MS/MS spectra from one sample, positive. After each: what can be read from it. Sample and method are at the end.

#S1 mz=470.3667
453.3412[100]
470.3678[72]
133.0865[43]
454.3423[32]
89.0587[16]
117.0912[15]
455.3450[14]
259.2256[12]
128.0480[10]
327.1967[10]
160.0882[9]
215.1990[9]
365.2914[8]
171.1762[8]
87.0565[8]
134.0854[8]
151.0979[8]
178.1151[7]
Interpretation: Likely formula C23H48O8 ([M+NH4]+, ion C23H52NO8+). Class: Organooxygen compounds. Estimated probability 0.91. Eluted at 345 s.
Ranked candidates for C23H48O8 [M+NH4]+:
53% CCCCCCCCCOCCOCCOCCOCCOCCOCCOCCO
47% other

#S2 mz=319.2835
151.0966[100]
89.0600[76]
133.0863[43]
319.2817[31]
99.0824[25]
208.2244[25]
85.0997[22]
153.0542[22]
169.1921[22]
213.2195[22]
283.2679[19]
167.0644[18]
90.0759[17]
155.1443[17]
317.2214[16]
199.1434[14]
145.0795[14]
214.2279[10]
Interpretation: Likely formula C18H38O4 ([M+H]+, ion C18H39O4+). Class: Organooxygen compounds. Estimated probability 0.95. Eluted at 417 s.
Ranked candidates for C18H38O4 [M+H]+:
43% Triethylene Glycol Monododecyl Ether, CCCCCCCCCCCCOCCOCCOCCO
57% other

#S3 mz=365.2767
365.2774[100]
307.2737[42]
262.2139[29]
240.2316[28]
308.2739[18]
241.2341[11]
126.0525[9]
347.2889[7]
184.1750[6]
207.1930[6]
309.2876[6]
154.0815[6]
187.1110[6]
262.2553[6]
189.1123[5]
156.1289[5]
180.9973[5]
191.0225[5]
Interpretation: [M+Na]+ of C19H38N2O3: Lauramidopropyl betaine, CCCCCCCCCCCC(=O)NCCC[N+](C)(C)CC(=O)[O-], or an isomer much like it. Estimated probability 1.00. Eluted at 283 s.
Ranked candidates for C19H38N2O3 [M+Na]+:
100% Lauramidopropyl betaine, CCCCCCCCCCCC(=O)NCCC[N+](C)(C)CC(=O)[O-]
0% other

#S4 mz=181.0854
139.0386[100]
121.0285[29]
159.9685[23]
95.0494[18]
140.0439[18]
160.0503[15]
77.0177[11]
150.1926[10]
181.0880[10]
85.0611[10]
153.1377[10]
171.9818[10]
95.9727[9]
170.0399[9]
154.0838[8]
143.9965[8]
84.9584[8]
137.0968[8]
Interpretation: Likely formula C10H12O3 ([M+H]+, ion C10H13O3+). Estimated probability 0.92. Eluted at 259 s.
Ranked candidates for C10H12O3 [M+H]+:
32% Propylparaben, CCCOC(=O)c1ccc(O)cc1
10% Isopropylparaben, CC(C)OC(=O)c1ccc(O)cc1
58% other

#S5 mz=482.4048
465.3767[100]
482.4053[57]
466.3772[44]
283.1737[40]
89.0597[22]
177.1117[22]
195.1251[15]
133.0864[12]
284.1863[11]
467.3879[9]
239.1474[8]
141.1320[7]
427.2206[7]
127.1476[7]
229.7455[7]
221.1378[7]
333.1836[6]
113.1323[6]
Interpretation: Composition C25H56NO7+; not identified further. Class: Organooxygen compounds. Estimated probability 0.94. Eluted at 436 s.

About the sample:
Organism: Homo sapiens
Instrument: maXis
Run details: method: C18 positive ESI, maXis Q-TOF; time: week 0; treatment: personal products before study; clinical group: healthy; material: skin swab, Face
Data set: BP-Microbiome Skin samples 12 volunteers
Repository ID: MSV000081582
